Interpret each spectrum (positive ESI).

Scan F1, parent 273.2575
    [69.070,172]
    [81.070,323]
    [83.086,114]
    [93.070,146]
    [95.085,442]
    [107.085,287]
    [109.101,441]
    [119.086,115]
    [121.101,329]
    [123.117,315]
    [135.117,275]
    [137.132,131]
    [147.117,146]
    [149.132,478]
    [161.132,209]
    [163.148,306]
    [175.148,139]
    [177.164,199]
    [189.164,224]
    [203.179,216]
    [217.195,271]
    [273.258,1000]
Peaks explained: 149.132 C11H17+, 95.085 C7H11+. Ion formula C20H33+; adduct and structure open. Observed at 8.1 min.

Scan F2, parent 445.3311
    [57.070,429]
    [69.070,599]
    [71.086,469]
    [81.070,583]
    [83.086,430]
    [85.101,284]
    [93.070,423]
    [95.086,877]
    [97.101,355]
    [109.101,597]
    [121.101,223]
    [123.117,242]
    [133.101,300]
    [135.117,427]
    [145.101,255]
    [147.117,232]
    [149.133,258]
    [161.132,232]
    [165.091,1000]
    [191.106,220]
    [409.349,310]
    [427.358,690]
Ion formula C28H45O4+; adduct and structure open. Observed at 8.3 min.

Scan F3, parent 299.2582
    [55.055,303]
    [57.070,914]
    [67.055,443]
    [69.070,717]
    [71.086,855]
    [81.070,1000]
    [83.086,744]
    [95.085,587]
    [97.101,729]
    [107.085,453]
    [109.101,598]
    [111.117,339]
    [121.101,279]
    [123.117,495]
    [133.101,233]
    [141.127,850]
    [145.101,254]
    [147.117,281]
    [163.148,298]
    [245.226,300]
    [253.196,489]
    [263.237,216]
Assigned ions: 141.127 C9H17O+, 81.070 C6H9+, 71.086 C5H11+, 57.070 C4H9+. Ion formula C18H35O3+; adduct and structure open. Observed at 8.2 min.

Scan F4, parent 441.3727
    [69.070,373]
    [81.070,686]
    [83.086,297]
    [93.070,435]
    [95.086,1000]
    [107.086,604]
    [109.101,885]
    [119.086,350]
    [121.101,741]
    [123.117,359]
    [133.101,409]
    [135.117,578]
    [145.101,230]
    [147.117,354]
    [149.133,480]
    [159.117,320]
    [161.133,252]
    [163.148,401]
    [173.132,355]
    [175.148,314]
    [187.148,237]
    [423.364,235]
Main product ions: 109.101 C8H13+, 95.086 C7H11+, 81.070 C6H9+. Ion formula C30H49O2+; adduct and structure open. Observed at 8.2 min.

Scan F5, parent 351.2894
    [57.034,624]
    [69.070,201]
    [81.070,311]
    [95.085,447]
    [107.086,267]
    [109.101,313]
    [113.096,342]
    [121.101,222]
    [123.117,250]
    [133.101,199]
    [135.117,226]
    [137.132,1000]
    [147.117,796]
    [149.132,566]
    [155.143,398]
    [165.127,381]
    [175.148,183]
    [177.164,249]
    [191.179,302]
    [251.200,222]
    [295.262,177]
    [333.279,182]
Assigned ions: 149.132 C11H17+, 147.117 C11H15+, 137.132 C10H17+, 57.034 C3H5O+. Best ion formula, uncertain: C22H39O3+. Observed at 8.0 min.
Chance of each structure for C22H40O4 [M+H-H2O]+: 3-[(Z)-tetradec-9-enoyl]oxyoctanoic acid, CCCCC=CCCCCCCCC(=O)OC(CCCCC)CC(=O)O (0.06); 3-hydroxy undecanoic acid-C11:1, C=CCCCCCCCCC(=O)OC(CCCCCCCC)CC(=O)O (0.05); 3-tridec-12-enoyloxynonanoic acid, C=CCCCCCCCCCCC(=O)OC(CCCCCC)CC(=O)O (0.04); not listed (0.85)

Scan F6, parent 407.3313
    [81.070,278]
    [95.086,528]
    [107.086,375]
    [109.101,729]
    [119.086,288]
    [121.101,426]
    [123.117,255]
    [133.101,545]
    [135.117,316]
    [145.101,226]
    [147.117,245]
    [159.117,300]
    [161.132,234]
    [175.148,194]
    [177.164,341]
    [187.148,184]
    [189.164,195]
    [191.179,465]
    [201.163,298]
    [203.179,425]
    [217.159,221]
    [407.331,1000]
Ion formula C29H43O+; adduct and structure open. Observed at 8.1 min.

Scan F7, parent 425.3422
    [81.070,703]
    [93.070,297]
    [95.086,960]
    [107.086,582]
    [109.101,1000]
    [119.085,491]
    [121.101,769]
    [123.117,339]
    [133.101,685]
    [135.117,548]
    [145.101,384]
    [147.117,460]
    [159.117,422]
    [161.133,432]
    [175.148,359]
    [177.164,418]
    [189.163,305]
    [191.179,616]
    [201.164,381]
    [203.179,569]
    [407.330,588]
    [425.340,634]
Main product ions: 133.101 C10H13+, 109.101 C8H13+, 95.086 C7H11+, 81.070 C6H9+. Ion formula C29H45O2+; adduct and structure open. Observed at 8.1 min.

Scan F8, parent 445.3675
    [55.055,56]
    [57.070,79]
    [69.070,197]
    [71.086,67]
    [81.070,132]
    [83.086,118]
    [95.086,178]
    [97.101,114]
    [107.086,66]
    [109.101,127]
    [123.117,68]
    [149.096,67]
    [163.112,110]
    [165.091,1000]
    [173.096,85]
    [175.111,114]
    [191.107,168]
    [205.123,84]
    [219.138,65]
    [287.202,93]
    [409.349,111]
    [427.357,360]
Assigned ions: 427.357 C29H47O2+, 191.107 C12H15O2+, 165.091 C10H13O2+, 95.086 C7H11+, 81.070 C6H9+, 69.070 C5H9+. Ion formula C29H49O3+; adduct and structure open. Observed at 8.2 min.

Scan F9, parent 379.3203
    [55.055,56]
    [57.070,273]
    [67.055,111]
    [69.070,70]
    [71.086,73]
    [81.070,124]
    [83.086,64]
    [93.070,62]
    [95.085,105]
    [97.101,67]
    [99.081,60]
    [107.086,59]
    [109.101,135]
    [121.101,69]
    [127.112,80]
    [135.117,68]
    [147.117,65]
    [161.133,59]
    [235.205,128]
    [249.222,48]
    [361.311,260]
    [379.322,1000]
Fragment formulas: 361.311 C24H41O2+, 109.101 C8H13+, 57.070 C4H9+. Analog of FA 18:3;O; mass difference +84.0939, +C6H12. That gives C24H42O3 ([M+H]+). Probably C6H12 more (longer chain); the site is not known. The scaffold is a hypothesis. Observed at 8.0 min.

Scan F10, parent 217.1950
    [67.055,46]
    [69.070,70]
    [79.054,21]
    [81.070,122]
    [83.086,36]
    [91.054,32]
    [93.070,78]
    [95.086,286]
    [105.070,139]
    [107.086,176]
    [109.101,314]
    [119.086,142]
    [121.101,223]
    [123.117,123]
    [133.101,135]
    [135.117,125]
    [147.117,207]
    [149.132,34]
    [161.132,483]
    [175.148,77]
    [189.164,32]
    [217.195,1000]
Ion formula C16H25+; adduct and structure open. Observed at 8.1 min.

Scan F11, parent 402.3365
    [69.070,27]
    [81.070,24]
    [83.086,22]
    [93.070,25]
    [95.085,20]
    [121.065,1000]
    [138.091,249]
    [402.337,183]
Peaks explained: 138.091 C8H12NO+, 121.065 C8H9O+. Ion C26H44NO2+, likely [M+H]+ of C26H43NO2; structure open. Class: Phenols. Observed at 8.1 min.

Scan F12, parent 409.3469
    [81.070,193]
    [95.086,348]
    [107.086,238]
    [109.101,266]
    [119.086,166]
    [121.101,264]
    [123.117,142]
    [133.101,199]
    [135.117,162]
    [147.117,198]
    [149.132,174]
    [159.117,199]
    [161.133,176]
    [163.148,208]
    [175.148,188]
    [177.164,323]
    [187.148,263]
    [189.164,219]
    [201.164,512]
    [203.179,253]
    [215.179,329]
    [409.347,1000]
Assigned ions: 215.179 C16H23+, 201.164 C15H21+, 187.148 C14H19+, 177.164 C13H21+, 109.101 C8H13+, 95.086 C7H11+. Ion formula C29H45O+; adduct and structure open. Observed at 8.1 min.

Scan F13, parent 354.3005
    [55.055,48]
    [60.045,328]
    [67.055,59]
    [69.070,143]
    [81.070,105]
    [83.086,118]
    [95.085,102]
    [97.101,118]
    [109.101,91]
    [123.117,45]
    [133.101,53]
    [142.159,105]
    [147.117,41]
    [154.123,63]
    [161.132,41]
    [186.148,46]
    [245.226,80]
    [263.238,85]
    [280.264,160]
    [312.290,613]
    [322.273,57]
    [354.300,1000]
Peaks explained: 312.290 C19H38NO2+, 60.045 C2H6NO+. Ion formula C21H40NO3+; adduct and structure open. Observed at 8.3 min.

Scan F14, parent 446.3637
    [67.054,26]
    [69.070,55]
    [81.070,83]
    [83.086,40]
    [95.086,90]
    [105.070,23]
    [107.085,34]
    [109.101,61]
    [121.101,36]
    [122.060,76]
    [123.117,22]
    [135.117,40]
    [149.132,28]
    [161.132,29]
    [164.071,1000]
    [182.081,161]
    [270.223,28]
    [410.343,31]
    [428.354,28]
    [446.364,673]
Fragment formulas: 182.081 C9H12NO3+, 164.071 C9H10NO2+, 95.086 C7H11+, 81.070 C6H9+. Ion formula C28H48NO3+; adduct and structure open. Observed at 7.9 min.

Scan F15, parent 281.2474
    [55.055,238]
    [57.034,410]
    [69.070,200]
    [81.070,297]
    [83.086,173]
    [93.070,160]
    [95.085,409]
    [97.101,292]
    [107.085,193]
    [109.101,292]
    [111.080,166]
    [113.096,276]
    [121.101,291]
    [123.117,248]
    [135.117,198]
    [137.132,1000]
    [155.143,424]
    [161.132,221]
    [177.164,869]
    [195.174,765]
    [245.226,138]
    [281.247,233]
Fragments: 177.164 C13H21+, 137.132 C10H17+. Ion formula C18H33O2+; adduct and structure open. Observed at 8.0 min.

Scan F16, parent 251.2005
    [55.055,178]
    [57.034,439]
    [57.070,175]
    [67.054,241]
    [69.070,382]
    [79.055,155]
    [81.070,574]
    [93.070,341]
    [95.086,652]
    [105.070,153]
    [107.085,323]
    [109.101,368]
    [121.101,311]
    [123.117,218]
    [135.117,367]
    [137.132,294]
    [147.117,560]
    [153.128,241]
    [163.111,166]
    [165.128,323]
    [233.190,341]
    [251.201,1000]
Fragments: 147.117 C11H15+, 109.101 C8H13+, 95.086 C7H11+, 81.070 C6H9+, 69.070 C5H9+, 57.034 C3H5O+. Ion formula C16H27O2+; adduct and structure open. Observed at 8.0 min.

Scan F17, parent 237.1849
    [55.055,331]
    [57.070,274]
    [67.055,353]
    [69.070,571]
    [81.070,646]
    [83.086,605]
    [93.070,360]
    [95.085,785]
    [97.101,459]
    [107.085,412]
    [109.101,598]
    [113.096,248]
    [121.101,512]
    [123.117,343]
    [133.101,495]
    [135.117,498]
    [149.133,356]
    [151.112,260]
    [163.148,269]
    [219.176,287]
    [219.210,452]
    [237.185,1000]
Peaks explained: 95.085 C7H11+, 81.070 C6H9+. Ion formula C15H25O2+; adduct and structure open. Observed at 7.8 min.

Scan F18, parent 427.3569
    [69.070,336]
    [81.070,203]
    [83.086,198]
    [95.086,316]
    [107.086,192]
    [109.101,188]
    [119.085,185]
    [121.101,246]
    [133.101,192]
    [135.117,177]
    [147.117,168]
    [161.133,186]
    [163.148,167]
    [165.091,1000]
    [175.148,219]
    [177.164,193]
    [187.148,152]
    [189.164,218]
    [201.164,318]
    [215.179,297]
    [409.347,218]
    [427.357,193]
Main product ions: 201.164 C15H21+, 165.091 C10H13O2+, 95.086 C7H11+, 69.070 C5H9+. Ion formula C29H47O2+; adduct and structure open. Observed at 8.1 min.
Chance of each structure for C29H46O2 [M+H]+: CC(C)=CCCC(C)=CCCC(C)CCCC1(C)CCc2c(C)c(O)c(C)c(C)c2O1 (0.40); CC(C)=CCCC(C)=CCCC(C)=CCCC(C)CCc1c(C)c(O)c(C)c(C)c1O (0.06); C=CC(C(C)CCC=C(C)CCCC(C)C)C1(C)CCc2c(C)c(O)c(C)c(C)c2O1 (0.04); not listed (0.50)

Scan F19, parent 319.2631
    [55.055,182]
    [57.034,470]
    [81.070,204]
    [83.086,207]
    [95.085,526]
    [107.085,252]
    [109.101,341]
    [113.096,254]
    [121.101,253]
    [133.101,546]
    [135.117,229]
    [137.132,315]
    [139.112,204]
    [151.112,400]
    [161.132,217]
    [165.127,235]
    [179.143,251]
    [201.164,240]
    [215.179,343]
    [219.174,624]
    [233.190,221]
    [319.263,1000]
Peaks explained: 219.174 C15H23O+, 215.179 C16H23+, 151.112 C10H15O+, 133.101 C10H13+, 95.085 C7H11+, 57.034 C3H5O+. Ion formula C21H35O2+; adduct and structure open. Observed at 8.0 min.

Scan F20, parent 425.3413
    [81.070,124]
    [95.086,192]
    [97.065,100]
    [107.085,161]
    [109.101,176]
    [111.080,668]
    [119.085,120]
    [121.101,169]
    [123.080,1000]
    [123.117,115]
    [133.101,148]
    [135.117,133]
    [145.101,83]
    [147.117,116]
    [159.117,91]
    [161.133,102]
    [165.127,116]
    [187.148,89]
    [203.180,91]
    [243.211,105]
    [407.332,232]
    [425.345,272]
Main product ions: 123.080 C8H11O+, 111.080 C7H11O+, 109.101 C8H13+, 95.086 C7H11+. Ion formula C29H45O2+; adduct and structure open. Observed at 7.7 min.

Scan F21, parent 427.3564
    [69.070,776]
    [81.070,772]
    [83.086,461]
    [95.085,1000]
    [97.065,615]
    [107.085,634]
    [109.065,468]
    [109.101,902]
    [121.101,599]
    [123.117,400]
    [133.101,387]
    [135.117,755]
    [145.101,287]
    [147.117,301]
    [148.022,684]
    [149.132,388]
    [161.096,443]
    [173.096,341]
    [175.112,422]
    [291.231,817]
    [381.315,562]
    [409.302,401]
Main product ions: 291.231 C19H31O2+, 109.101 C8H13+, 95.085 C7H11+, 69.070 C5H9+. Ion formula C29H47O2+; adduct and structure open. Class: Steroids and steroid derivatives. Observed at 7.7 min.

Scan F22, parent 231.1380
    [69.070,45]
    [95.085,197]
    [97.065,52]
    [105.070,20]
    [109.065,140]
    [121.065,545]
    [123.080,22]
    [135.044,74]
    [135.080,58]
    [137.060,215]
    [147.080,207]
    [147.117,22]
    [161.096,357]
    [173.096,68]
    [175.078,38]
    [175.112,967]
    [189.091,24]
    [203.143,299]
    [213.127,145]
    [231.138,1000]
Peaks explained: 203.143 C14H19O+, 175.112 C12H15O+, 161.096 C11H13O+, 147.080 C10H11O+, 137.060 C8H9O2+, 121.065 C8H9O+. Ion formula C15H19O2+; adduct and structure open. Observed at 7.8 min.

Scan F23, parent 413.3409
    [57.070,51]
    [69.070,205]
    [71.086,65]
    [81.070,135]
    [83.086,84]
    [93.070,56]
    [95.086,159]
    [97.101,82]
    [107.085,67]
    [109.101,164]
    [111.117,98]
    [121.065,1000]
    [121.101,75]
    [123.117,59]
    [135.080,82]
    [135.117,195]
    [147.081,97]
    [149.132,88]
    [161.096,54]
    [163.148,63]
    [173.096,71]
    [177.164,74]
Main product ions: 135.117 C10H15+, 121.065 C8H9O+, 109.101 C8H13+, 69.070 C5H9+. Ion formula C28H45O2+; adduct and structure open. Class: Steroids and steroid derivatives. Observed at 7.7 min.
Chance of each structure for C28H44O2 [M+H]+: 1alpha-hydroxyvitamin D2, C=C1C(=CC=C2CCCC3(C)C2CCC3C(C)C=CC(C)C(C)C)CC(O)CC1O (0.08); CC(CCC(C)(O)C(C)C)C1CCC2C3CC=C4C=C(O)C=CC4(C)C3CCC12C (0.07); not listed (0.85)

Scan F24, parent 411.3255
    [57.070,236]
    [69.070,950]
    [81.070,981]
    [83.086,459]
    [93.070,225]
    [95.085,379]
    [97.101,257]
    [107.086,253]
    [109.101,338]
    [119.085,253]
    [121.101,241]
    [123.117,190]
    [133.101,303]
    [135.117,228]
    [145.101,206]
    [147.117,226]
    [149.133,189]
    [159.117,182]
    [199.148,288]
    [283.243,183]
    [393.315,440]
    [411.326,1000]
Assigned ions: 393.315 C28H41O+, 83.086 C6H11+, 81.070 C6H9+, 69.070 C5H9+. Precursor ion composition C28H43O2+; no structure assigned. Observed at 7.9 min.

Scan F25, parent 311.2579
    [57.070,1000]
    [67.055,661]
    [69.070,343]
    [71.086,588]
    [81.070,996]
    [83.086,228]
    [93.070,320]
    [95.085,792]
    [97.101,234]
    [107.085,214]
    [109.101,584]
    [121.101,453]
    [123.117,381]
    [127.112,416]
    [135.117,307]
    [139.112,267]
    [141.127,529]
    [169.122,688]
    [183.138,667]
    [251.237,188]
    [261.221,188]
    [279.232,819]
Fragments: 279.232 C18H31O2+, 95.085 C7H11+, 81.070 C6H9+, 57.070 C4H9+. Ion formula C19H35O3+; adduct and structure open. Class: Fatty Acyls. Observed at 7.9 min.

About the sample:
Source given for the study: environmental samples
Instrument: Q Exactive
Sample: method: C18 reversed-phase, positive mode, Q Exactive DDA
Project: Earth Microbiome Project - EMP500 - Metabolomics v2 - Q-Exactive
